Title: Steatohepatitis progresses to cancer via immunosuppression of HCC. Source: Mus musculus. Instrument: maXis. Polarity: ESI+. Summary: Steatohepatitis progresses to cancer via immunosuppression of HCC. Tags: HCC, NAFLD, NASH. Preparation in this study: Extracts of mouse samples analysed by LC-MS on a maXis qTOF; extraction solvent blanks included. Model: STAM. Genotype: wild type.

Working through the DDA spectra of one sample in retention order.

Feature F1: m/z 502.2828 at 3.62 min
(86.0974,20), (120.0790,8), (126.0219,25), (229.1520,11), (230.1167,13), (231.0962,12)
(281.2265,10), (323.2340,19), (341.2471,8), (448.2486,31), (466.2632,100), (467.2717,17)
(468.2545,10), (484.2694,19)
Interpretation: Ion C25H44NO7S+, likely [M+H]+ of C25H43NO7S; structure open. Class: Steroids and steroid derivatives. Confidence 0.92.
Peaks: 468.2545: C25H40O6S+•; 467.2717: C25H41NO5S+•; 466.2632: C25H40NO5S+; 126.0219: C2H8NO3S+; 86.0974: C5H12N+
Possible structures for C25H43NO7S [M+H]+ (probability): CC(CC(=O)NCCS(=O)(=O)O)C1CCC2C3C(O)C(O)C4CC(O)CCC4(C)C3CCC12C (in silico), p=0.14; CC(CC(=O)NCCS(=O)(=O)O)C1CCC2C3C(O)CC4CC(O)CCC4(C)C3CC(O)C12C, p=0.06; none of these, p=0.80

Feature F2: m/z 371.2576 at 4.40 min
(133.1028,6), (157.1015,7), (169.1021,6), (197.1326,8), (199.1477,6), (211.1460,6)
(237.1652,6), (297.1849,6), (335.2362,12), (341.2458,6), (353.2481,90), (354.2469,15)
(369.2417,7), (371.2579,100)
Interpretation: The ion is C24H35O3+. Confidence 1.00.
Peaks: 371.2579: C24H35O3+ (precursor); 353.2481: C24H33O2+; 297.1849: C20H25O2+; 237.1652: C18H21+; 197.1326: C15H17+; 169.1021: C13H13+; 157.1015: C12H13+

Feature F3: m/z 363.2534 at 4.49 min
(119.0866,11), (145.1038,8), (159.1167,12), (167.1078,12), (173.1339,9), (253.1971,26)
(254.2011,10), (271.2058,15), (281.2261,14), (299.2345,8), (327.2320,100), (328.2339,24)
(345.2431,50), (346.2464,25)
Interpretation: The ion is C22H35O4+. Class: Steroids and steroid derivatives. Confidence 1.00.
Peaks: 345.2431: C22H33O3+; 327.2320: C22H31O2+; 271.2058: C19H27O+; 253.1971: C19H25+; 173.1339: C13H17+; 167.1078: C10H15O2+; 159.1167: C12H15+; 119.0866: C9H11+

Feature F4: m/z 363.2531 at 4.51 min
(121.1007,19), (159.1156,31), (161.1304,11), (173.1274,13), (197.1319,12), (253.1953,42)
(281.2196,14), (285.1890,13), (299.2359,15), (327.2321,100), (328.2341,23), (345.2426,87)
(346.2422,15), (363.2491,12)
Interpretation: The ion is C22H35O4+. Class: Steroids and steroid derivatives. Confidence 1.00.
Peaks: 345.2426: C22H33O3+; 327.2321: C22H31O2+; 253.1953: C19H25+; 121.1007: C9H13+
Possible structures for C22H34O4 [M+H]+ (probability): CC12CCC(O)CC1=CCC1C2CCC2(C)C1CCC2(O)CCC(=O)O, p=0.06; CC12CCC(O)CC1=CCC1C2CCC2(C)C(C(O)CC(=O)O)CCC12, p=0.04; none of these, p=0.90

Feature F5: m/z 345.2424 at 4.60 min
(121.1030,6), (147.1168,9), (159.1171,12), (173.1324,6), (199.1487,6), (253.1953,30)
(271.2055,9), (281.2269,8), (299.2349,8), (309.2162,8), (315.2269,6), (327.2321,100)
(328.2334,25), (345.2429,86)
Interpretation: The ion is C22H33O3+. Confidence 1.00.
Peaks: 345.2429: C22H33O3+ (precursor); 327.2321: C22H31O2+; 281.2269: C21H29+; 271.2055: C19H27O+; 253.1953: C19H25+; 199.1487: C15H19+; 173.1324: C13H17+; 159.1171: C12H15+; 147.1168: C11H15+

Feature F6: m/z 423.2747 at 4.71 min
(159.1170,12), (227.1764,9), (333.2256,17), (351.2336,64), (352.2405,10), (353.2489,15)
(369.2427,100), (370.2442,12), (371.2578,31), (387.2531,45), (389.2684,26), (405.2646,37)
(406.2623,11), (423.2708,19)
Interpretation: Ion C24H39O6+, likely [M+H]+ of C24H38O6; structure open. Class: Steroids and steroid derivatives. Confidence 0.93.
Peaks: 423.2708: C24H39O6+ (precursor); 405.2646: C24H37O5+; 387.2531: C24H35O4+; 369.2427: C24H33O3+; 351.2336: C24H31O2+; 159.1170: C12H15+
Possible structures for C24H38O6 [M+H]+ (probability): CC(CCC(=O)O)C1CCC2C3C(O)CC4CC(O)CCC4(C)C3C(=O)C(O)C12C, p=0.20; CC(CCC(=O)O)C1CCC2C3C(O)CC4CC(O)CCC4(C)C3(O)CC(=O)C12C, p=0.08; CC(CCC(=O)O)C1CCC2C3C(=O)C(O)C4CC(O)CCC4(C)C3CC(O)C12C, p=0.07; none of these, p=0.65

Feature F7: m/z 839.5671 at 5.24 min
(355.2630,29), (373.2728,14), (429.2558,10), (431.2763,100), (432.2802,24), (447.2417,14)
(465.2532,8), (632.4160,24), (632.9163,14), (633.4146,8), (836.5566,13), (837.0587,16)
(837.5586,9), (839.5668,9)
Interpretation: The ion is C48H80NaO10+. Class: Steroids and steroid derivatives. Confidence 1.00.
Peaks: 839.5668: C48H80NaO10+ (precursor); 633.4146: C38H58NaO6+; 431.2763: C33H35+; 373.2728: C22H38NaO3+

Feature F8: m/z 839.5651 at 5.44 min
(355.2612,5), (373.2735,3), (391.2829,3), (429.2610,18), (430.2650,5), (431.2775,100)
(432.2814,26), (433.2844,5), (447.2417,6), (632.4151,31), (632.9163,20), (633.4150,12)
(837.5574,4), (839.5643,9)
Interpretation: The ion is C48H80NaO10+. Class: Steroids and steroid derivatives. Confidence 1.00.
Peaks: 839.5643: C48H80NaO10+ (precursor); 633.4150: C38H58NaO6+; 431.2775: C24H40NaO5+; 355.2612: C22H36NaO2+

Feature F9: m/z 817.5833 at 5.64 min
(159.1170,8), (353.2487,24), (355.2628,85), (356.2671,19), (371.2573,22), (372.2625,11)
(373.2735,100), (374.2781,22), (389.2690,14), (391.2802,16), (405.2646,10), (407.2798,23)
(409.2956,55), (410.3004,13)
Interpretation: The ion is C48H81O10+. Class: Steroids and steroid derivatives. Confidence 1.00.
Peaks: 409.2956: C24H41O5+; 407.2798: C24H39O5+; 405.2646: C24H37O5+; 389.2690: C24H37O4+; 373.2735: C24H37O3+; 353.2487: C24H33O2+; 159.1170: C12H15+

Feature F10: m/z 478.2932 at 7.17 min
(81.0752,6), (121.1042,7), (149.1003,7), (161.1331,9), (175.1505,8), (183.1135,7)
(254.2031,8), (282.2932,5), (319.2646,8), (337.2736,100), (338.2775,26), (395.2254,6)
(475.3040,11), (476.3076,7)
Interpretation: Level 3: LPE 18:2 | C23H44NO7P | [M+H]+.
Peaks: 337.2736: C21H37O3+; 319.2646: C21H35O2+; 161.1331: C12H17+

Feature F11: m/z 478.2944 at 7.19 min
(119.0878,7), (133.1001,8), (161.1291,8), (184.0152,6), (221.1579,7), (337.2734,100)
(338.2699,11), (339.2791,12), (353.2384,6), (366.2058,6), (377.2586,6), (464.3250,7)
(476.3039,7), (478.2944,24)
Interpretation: Fragments are those of a lysophosphatidylethanolamine. Mass fits LPE 18:2, C23H44NO7P, as [M+H]+.
Peaks: 478.2944: C23H45NO7P+ (precursor); 366.2058: C16H33NO6P+; 338.2699: C20H36NO3+

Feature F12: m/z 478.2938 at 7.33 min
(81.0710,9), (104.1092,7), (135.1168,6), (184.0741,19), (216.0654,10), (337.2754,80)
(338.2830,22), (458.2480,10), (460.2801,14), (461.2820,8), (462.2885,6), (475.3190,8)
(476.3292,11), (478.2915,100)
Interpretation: Precursor ion composition C23H45NO7P+; no structure assigned.
Peaks: 478.2915: C23H45NO7P+ (precursor); 338.2830: C17H41NO3P+; 337.2754: C21H37O3+; 216.0654: C12H10NO3+; 184.0741: C5H15NO4P+; 135.1168: C10H15+; 81.0710: C6H9+

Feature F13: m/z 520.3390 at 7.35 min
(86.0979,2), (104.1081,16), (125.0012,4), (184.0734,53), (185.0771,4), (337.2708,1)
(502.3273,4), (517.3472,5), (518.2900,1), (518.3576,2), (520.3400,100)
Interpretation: Fragments are those of a lysophosphatidylcholine. Mass fits LPC 18:2, C26H50NO7P, as [M+H]+.
Peaks: 520.3400: C26H51NO7P+ (precursor); 184.0734: C5H15NO4P+; 125.0012: C2H6O4P+; 104.1081: C5H14NO+

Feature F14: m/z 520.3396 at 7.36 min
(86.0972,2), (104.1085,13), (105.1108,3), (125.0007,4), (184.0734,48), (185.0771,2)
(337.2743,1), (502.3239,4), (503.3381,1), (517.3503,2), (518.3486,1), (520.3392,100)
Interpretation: Fragments are those of a lysophosphatidylcholine. Mass fits LPC 18:2, C26H50NO7P, as [M+H]+. The chain is known only by its carbons and double bonds.
Peaks: 520.3392: C26H51NO7P+ (precursor); 184.0734: C5H15NO4P+; 125.0007: C2H6O4P+

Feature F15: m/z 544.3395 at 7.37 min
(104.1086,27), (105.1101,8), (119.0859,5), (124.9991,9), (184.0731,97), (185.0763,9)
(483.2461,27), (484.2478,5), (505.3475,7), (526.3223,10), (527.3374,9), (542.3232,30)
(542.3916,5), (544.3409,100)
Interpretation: LPC 20:4, C28H50NO7P, [M+H]+; lysophosphatidylcholine by its class-specific fragments.
Peaks: 544.3409: C28H51NO7P+ (precursor); 184.0731: C5H15NO4P+; 119.0859: C9H11+

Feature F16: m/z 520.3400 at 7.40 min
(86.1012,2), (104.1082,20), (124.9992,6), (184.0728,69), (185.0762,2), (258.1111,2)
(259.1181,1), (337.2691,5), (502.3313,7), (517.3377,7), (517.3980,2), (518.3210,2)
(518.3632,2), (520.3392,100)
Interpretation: [M+H]+ of LPC 18:2, C26H50NO7P (rule-based lipid annotation).
Peaks: 520.3392: C26H51NO7P+ (precursor); 502.3313: C26H49NO6P+; 184.0728: C9H12O4+•; 104.1082: C5H14NO+

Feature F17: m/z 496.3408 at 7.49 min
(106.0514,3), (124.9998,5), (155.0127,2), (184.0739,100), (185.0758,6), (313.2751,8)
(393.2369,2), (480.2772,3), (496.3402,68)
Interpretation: The ion is C24H51NO7P+. Class: Glycerophospholipids. Confidence 0.99.
Peaks: 496.3402: C24H51NO7P+ (precursor); 313.2751: C19H37O3+; 184.0739: C5H15NO4P+; 124.9998: C2H6O4P+

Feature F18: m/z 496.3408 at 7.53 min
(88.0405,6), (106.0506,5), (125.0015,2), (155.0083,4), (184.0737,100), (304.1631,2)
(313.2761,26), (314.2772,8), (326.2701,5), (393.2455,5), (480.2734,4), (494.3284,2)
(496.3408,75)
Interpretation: The ion is C24H51NO7P+. Class: Glycerophospholipids. Confidence 1.00.
Peaks: 496.3408: C24H51NO7P+ (precursor); 326.2701: C19H36NO3+; 313.2761: C19H37O3+; 184.0737: C5H15NO4P+; 106.0506: C3H8NO3+; 88.0405: C3H6NO2+

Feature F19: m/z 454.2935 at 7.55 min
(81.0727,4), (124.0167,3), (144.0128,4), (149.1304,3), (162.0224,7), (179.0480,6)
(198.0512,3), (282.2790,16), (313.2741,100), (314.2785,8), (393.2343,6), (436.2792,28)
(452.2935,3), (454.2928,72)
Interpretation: Lipid: LPE 16:0 (C21H44NO7P, [M+H]+).
Peaks: 454.2928: C21H45NO7P+ (precursor); 313.2741: C19H37O3+; 179.0480: C6H12O4P+

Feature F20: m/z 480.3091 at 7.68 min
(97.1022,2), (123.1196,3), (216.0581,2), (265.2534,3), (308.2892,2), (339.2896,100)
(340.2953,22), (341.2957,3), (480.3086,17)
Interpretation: Lipid: LPE 18:1 (C23H46NO7P, [M+H]+).
Peaks: 480.3086: C23H47NO7P+ (precursor); 339.2896: C21H39O3+

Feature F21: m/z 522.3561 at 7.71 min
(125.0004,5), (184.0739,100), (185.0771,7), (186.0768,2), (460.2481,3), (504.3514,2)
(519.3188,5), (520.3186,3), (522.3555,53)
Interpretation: The ion is C26H53NO7P+. Class: Glycerophospholipids. Confidence 1.00.
Peaks: 522.3555: C26H53NO7P+ (precursor); 184.0739: C5H15NO4P+; 125.0004: C2H6O4P+

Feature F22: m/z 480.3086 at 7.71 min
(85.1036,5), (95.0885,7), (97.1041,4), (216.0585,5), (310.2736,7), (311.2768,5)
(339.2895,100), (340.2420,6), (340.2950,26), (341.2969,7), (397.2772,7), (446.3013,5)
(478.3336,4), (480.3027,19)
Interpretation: Fragments are those of a lysophosphatidylethanolamine. Mass fits LPE 18:1, C23H46NO7P, as [M+H]+.
Peaks: 339.2895: C21H39O3+

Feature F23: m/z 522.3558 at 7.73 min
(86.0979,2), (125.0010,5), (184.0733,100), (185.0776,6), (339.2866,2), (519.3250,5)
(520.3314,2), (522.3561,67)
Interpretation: The ion is C26H53NO7P+. Class: Glycerophospholipids. Confidence 1.00.
Peaks: 522.3561: C26H53NO7P+ (precursor); 184.0733: C5H15NO4P+; 125.0010: C2H6O4P+

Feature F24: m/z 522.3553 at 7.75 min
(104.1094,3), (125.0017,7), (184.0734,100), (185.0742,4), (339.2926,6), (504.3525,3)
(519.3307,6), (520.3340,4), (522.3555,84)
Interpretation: The ion is C26H53NO7P+. Class: Glycerophospholipids. Confidence 1.00.
Peaks: 522.3555: C26H53NO7P+ (precursor); 184.0734: C5H15NO4P+

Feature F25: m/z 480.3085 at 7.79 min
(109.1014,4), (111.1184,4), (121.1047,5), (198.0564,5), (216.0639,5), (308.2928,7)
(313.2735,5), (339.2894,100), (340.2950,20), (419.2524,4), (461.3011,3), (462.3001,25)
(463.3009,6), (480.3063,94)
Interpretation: LPE 18:1, C23H46NO7P, [M+H]+; lysophosphatidylethanolamine by its class-specific fragments.
Peaks: 480.3063: C23H47NO7P+ (precursor); 462.3001: C23H45NO6P+; 339.2894: C21H39O3+; 216.0639: C5H15NO6P+

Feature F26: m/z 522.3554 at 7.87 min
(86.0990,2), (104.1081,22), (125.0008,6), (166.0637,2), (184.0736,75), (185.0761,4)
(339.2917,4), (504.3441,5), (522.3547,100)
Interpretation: lysophosphatidylcholine; LPC 18:1; C26H52NO7P; [M+H]+.
Peaks: 522.3547: C26H53NO7P+ (precursor); 339.2917: C21H39O3+; 184.0736: C5H15NO4P+; 125.0008: C2H6O4P+; 104.1081: C5H14NO+

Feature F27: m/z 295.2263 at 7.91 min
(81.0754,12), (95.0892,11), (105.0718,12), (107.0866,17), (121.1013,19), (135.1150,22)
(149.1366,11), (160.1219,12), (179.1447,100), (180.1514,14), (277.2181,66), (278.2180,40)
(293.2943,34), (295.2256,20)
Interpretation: The ion is C18H31O3+. Confidence 1.00.
Peaks: 295.2256: C18H31O3+ (precursor); 277.2181: C18H29O2+; 179.1447: C12H19O+; 121.1013: C9H13+; 107.0866: C8H11+

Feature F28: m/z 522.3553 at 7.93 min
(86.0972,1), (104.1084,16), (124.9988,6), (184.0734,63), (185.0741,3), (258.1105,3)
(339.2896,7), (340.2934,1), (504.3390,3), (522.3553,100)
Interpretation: [M+H]+ of LPC 18:1, C26H52NO7P (rule-based lipid annotation).
Peaks: 522.3553: C26H53NO7P+ (precursor); 339.2896: C21H39O3+; 258.1105: C8H21NO6P+; 184.0734: C5H15NO4P+

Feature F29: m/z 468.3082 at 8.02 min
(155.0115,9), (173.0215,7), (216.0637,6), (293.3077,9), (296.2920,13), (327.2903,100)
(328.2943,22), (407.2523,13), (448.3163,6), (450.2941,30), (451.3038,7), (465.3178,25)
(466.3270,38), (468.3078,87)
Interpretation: LPE 17:0, C22H46NO7P, [M+H]+; lysophosphatidylethanolamine by its class-specific fragments. Branching and the place of the chain on the backbone are not determined.
Peaks: 468.3078: C22H47NO7P+ (precursor); 327.2903: C20H39O3+; 216.0637: C5H15NO6P+; 173.0215: C3H10O6P+; 155.0115: C3H8O5P+

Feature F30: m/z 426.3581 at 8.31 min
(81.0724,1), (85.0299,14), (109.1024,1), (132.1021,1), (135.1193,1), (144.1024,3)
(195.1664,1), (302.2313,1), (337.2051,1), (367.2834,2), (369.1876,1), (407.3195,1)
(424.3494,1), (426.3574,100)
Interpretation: acylcarnitine; CAR 18:1; C25H47NO4; [M+H]+. Double-bond position and branching are not determined.
Peaks: 426.3574: C25H48NO4+ (precursor); 144.1024: C7H14NO2+; 132.1021: C6H14NO2+; 109.1024: C8H13+

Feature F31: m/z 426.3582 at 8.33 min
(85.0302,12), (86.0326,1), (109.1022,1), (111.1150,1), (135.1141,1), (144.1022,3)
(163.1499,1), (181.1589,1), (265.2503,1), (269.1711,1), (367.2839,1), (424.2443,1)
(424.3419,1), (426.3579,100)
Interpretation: CAR 18:1, C25H47NO4, [M+H]+; acylcarnitine by its class-specific fragments.
Peaks: 426.3579: C25H48NO4+ (precursor); 181.1589: C12H21O+; 144.1022: C7H14NO2+; 109.1022: C8H13+

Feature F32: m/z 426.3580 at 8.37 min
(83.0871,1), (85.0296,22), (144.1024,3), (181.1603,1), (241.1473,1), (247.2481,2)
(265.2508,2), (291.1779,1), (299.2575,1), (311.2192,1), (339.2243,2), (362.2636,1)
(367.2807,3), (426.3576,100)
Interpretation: The ion is C25H48NO4+. Class: Fatty Acyls. Confidence 0.99.
Peaks: 426.3576: C25H48NO4+ (precursor); 181.1603: C12H21O+; 144.1024: C7H14NO2+; 85.0296: C4H5O2+

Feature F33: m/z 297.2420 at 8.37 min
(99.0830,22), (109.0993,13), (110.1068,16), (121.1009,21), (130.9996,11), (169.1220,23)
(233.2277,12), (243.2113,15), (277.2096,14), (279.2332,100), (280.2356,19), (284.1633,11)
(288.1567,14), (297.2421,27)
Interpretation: The ion is C18H33O3+. Class: Fatty Acyls. Confidence 0.99.
Peaks: 297.2421: C18H33O3+ (precursor); 279.2332: C18H31O2+; 243.2113: C18H27+; 233.2277: C17H29+; 169.1220: C10H17O2+; 121.1009: C9H13+
